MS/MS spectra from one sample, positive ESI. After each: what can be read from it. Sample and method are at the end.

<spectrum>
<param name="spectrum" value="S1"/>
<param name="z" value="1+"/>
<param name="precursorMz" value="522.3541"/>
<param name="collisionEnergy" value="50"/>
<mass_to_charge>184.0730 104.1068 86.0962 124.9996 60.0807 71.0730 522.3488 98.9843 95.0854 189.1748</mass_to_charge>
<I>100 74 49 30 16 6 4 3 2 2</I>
<ann>"C5H15NO4P+" "C5H14NO+" "C5H12N+" "C2H6O4P+" "C3H10N+" "" "precursor" "" "" ""</ann>
</spectrum>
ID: [M+H]+ of LPC 18:1, C26H52NO7P (rule-based lipid annotation). RT 95 s.

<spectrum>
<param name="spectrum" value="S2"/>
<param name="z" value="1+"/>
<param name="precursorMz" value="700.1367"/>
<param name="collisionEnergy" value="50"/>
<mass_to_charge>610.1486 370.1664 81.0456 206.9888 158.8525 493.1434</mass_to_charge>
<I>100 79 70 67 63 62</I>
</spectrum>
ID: Ion C26H30ClF3N3O14+; neutral C26H29ClF3N3O14, RDBE 12; structure open. RT 99 s.

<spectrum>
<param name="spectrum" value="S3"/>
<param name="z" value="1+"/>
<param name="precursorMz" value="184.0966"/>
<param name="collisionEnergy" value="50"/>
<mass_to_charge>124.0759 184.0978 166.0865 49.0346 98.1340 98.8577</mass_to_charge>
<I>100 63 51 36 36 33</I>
<ann>"C7H10NO+ loss of C2H4O2" "precursor" "C9H12NO2+ loss of H2O" "" "" ""</ann>
</spectrum>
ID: Composition C9H14NO3+; not identified further. RT 116 s.

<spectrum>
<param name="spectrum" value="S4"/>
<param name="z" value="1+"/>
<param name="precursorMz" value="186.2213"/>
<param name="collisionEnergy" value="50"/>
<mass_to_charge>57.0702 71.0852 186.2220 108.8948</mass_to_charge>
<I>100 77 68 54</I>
<ann>"C4H9+" "C5H11+" "precursor" ""</ann>
</spectrum>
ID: Composition C12H28N+; not identified further. RT 124 s.

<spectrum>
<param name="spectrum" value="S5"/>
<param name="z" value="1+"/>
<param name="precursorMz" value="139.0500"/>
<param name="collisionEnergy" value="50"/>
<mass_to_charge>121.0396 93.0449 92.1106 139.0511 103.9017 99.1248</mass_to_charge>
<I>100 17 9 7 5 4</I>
<ann>"C6H5N2O+ loss of H2O" "C5H5N2+ loss of CH2O2" "" "precursor" "" ""</ann>
</spectrum>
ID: C6H7N2O2+; most likely C6H6N2O2 as [M+H]+. No structure assigned. RT 100 s.
Ranked candidates for C6H6N2O2 [M+H]+: Urocanic acid, O=C(O)C=Cc1cnc[nH]1 (43%); 2-aminonicotinic acid, Nc1ncccc1C(=O)O (6%); Nicoxamat, O=C(NO)c1cccnc1 (5%); something else (46%)

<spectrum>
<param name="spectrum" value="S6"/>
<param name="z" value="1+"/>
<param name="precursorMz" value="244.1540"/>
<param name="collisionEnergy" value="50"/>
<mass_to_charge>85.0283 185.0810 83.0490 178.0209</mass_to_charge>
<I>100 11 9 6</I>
<ann>"C4H5O2+" "C9H13O4+ loss of C3H9N" "C5H7O+" ""</ann>
</spectrum>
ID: Composition C12H22NO4+; not identified further. RT 126 s.

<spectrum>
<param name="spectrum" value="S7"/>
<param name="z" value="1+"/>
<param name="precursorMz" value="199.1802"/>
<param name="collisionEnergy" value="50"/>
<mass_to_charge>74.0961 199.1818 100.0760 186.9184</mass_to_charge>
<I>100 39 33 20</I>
<ann>"C4H12N+" "precursor" "C5H10NO+ loss of C6H13N" ""</ann>
</spectrum>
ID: C11H23N2O+; most likely C11H22N2O as [M+H]+. No structure assigned. RT 129 s.
Ranked candidates for C11H22N2O [M+H]+: 3-cyclohexyl-1,1-diethylurea, CCN(CC)C(=O)NC1CCCCC1 (40%); something else (60%)

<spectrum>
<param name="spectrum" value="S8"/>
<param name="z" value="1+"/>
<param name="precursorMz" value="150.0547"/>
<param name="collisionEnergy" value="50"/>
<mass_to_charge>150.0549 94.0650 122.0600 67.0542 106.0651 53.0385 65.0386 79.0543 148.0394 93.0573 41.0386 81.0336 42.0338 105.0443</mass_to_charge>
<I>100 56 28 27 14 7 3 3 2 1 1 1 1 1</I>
<ann>"precursor" "C6H8N+ loss of C2O2" "C7H8NO+ loss of CO" "C5H7+ loss of C3HNO2" "C7H8N+ loss of CO2" "C4H5+ loss of C4H3NO2" "C5H5+ loss of C3H3NO2" "C6H7+ loss of C2HNO2" "" "" "" "" "" ""</ann>
</spectrum>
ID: Composition C8H8NO2+; not identified further. RT 114 s.

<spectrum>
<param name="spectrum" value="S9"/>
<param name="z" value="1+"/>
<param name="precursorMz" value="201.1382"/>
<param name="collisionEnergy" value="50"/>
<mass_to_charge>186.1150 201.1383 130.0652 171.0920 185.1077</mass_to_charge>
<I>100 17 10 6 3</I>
<ann>"C12H14N2+•" "precursor" "C9H8N+ loss of C4H9N" "C11H11N2+ loss of C2H6" ""</ann>
</spectrum>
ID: C13H17N2+; most likely C13H16N2 as [M+H]+. No structure assigned. RT 95 s.

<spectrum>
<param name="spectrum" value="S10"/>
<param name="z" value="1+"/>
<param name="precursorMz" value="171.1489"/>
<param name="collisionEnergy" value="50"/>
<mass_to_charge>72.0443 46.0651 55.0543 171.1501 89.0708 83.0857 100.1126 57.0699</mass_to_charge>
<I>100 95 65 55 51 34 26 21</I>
<ann>"C3H6NO+ loss of C6H13N" "C2H8N+" "C4H7+" "precursor" "C3H9N2O+ loss of C6H10" "C6H11+ loss of C3H8N2O" "C6H14N+ loss of C3H5NO" "C4H9+"</ann>
</spectrum>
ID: [M+H]+ of C9H18N2O: 3-Cyclohexyl-1,1-dimethylurea, CN(C)C(=O)NC1CCCCC1. RT 107 s.
Ranked candidates for C9H18N2O [M+H]+: 3-Cyclohexyl-1,1-dimethylurea, CN(C)C(=O)NC1CCCCC1 (92%); something else (8%)

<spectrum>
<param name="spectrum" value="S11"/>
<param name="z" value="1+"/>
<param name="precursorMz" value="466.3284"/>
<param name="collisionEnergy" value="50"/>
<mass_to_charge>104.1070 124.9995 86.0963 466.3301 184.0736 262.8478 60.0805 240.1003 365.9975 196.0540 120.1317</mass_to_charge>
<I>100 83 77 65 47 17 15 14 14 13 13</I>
<ann>"C5H14NO+" "C2H6O4P+" "C5H12N+" "precursor" "C5H15NO4P+" "" "C3H10N+" "C8H19NO5P+" "" "" ""</ann>
</spectrum>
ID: Lipid LPC O-15:1 (C23H48NO6P, [M+H]+); chains and positions are not fixed. RT 96 s.

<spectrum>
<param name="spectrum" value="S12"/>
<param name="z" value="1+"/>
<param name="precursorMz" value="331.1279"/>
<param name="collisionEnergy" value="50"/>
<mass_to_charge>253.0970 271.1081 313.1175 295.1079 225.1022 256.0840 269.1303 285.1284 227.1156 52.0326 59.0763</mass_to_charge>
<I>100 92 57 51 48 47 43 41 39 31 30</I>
<ann>"C15H13N2O2+ loss of C2H6O3" "C15H15N2O3+ loss of C2H4O2" "C17H17N2O4+ loss of H2O" "C17H15N2O3+ loss of 2 H2O" "C14H13N2O+" "C14H12N2O3+•" "" "" "" "" ""</ann>
</spectrum>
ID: Composition C17H19N2O5+; not identified further. RT 95 s.

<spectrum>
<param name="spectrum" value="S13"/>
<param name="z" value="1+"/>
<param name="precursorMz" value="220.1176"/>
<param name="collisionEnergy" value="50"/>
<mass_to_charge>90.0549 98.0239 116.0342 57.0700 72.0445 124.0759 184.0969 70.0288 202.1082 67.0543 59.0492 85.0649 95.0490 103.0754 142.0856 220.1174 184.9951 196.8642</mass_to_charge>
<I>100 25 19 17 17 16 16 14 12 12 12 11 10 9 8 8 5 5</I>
<ann>"C3H8NO2+" "C4H4NO2+" "C4H6NO3+" "C4H9+" "C3H6NO+" "C7H10NO+ loss of C2H8O4" "C9H14NO3+ loss of 2 H2O" "C3H4NO+" "C9H16NO4+ loss of H2O" "C5H7+" "C3H7O+" "C5H9O+" "C6H7O+" "C5H11O2+" "C7H12NO2+ loss of C2H6O3" "precursor" "" ""</ann>
</spectrum>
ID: pantothenic acid, C9H17NO5, [M+H]+, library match (level 2). SMILES CC(C)(CO)C(O)C(=O)NCCC(=O)O. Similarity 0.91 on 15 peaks. RT 106 s.

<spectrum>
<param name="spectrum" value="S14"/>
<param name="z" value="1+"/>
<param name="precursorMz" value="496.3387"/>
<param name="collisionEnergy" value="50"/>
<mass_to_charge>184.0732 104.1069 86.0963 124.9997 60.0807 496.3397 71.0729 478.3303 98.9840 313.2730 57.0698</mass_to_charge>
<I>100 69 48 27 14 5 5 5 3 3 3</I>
<ann>"C5H15NO4P+" "C5H14NO+" "C5H12N+" "C2H6O4P+" "C3H10N+" "precursor" "" "" "" "" ""</ann>
</spectrum>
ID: lysophosphatidylcholine; LPC 16:0; C24H50NO7P; [M+H]+. The spectrum gives chain length, not branching or attachment site. RT 95 s.

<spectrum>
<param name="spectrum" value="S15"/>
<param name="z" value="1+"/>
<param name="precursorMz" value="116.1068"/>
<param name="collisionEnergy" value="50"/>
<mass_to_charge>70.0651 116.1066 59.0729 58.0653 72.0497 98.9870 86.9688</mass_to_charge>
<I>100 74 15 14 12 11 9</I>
<ann>"C4H8N+ loss of C2H6O" "precursor" "" "C3H8N+ loss of C3H6O" "" "" ""</ann>
</spectrum>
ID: Composition C6H14NO+; not identified further. RT 126 s.
Ranked candidates for C6H14NO [M]+: Acetonyltrimethylammonium, CC(=O)C[N+](C)(C)C (34%); something else (66%)

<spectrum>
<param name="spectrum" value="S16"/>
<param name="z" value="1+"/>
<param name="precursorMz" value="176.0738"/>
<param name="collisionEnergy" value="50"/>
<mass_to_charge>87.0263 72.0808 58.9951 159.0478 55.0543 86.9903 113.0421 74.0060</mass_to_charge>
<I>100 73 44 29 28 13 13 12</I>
<ann>"C4H7S+ loss of C3H7NO2" "" "C2H3S+" "C7H11O2S+ loss of NH3" "C4H7+" "C3H3OS+ loss of C4H11NO" "C6H9S+ loss of CH5NO2" "C2H4NS+"</ann>
</spectrum>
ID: Level 3: related to the [M+H]+ ion of S-allyl-L-cysteine, C=CCSCC(N)C(=O)O, with +CH2 (+14.0157 Da). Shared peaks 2, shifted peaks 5. Likely C7H13NO2S, observed as [M+H]+. Most simply one more CH2 (methylated form or homolog), position undetermined. Treat the relationship as a lead only. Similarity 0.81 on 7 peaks. RT 117 s.

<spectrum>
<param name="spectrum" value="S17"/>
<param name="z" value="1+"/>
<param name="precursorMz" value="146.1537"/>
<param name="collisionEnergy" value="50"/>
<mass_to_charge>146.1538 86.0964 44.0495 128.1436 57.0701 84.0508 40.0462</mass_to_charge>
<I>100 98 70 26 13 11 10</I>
<ann>"precursor" "C5H12N+ loss of C3H8O" "C2H6N+" "C8H18N+ loss of H2O" "C4H9+ loss of C4H11NO" "" ""</ann>
</spectrum>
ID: C8H20NO+; most likely C8H19NO as [M+H]+. No structure assigned. Class: Organonitrogen compounds. RT 99 s.
Ranked candidates for C8H19NO [M+H]+: N,N-dibutylhydroxylamine, CCCCN(O)CCCC (7%); 4-(butylamino)butan-2-ol, CCCCNCCC(C)O (6%); something else (87%)

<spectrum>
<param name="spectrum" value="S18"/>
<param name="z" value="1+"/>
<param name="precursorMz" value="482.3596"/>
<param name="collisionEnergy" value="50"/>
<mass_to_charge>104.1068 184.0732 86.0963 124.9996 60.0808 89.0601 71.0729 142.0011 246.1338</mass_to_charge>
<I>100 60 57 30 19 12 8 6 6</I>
<ann>"C5H14NO+" "C5H15NO4P+" "C5H12N+" "C2H6O4P+" "C3H10N+" "" "" "" ""</ann>
</spectrum>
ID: Lipid LPC O-16:0 (C24H52NO6P, [M+H]+), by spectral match. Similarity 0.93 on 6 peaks. RT 96 s.

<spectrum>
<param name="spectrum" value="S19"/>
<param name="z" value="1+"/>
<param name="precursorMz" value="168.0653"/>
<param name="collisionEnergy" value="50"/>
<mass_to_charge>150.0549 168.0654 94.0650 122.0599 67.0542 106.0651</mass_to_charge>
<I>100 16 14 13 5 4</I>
<ann>"C8H8NO2+ loss of H2O" "precursor" "C6H8N+ loss of C2H2O3" "C7H8NO+ loss of CH2O2" "C5H7+" ""</ann>
</spectrum>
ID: C8H10NO3+; most likely C8H9NO3 as [M+H]+. No structure assigned. RT 111 s.
Ranked candidates for C8H9NO3 [M+H]+: Pyridoxal, Cc1ncc(CO)c(C=O)c1O (15%); something else (85%)

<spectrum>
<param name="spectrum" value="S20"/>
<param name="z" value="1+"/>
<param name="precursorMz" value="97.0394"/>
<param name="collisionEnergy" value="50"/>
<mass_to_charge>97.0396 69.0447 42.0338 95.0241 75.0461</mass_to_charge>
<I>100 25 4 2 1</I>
<ann>"precursor" "C3H5N2+ loss of CO" "C2H4N+ loss of C2HNO" "" ""</ann>
</spectrum>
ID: C4H5N2O+; most likely C4H4N2O as [M+H]+. No structure assigned. RT 95 s.
Ranked candidates for C4H4N2O [M+H]+: 1H-imidazole-5-carbaldehyde, O=Cc1cnc[nH]1 (49%); something else (51%)

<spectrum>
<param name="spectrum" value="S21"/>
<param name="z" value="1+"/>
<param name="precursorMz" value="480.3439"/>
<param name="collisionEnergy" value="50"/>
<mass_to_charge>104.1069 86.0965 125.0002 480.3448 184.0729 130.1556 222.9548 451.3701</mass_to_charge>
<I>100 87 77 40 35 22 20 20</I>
<ann>"C5H14NO+" "C5H12N+" "C2H6O4P+" "precursor" "C5H15NO4P+" "" "" ""</ann>
</spectrum>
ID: C24H51NO6P+; most likely C24H50NO6P as [M+H]+. No structure assigned. RT 96 s.

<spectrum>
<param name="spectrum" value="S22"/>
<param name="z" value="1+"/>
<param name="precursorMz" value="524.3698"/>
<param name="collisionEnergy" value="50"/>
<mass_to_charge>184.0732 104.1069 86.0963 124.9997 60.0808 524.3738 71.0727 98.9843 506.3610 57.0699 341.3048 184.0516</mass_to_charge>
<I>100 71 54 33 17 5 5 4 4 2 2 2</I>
<ann>"C5H15NO4P+" "C5H14NO+" "C5H12N+" "C2H6O4P+" "C3H10N+" "precursor" "" "H4O4P+" "C26H53NO6P+ loss of H2O" "" "" ""</ann>
</spectrum>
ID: Lipid: LPC 18:0 (C26H54NO7P, [M+H]+). RT 95 s.

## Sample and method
Source: Homo sapiens (uninfected)
Acquired on: Thermo Orbitrap Exploris 240
Treatment: vehicle (DMSO)
Health: uninfected
Time: 12 h
Material: red blood cells
Run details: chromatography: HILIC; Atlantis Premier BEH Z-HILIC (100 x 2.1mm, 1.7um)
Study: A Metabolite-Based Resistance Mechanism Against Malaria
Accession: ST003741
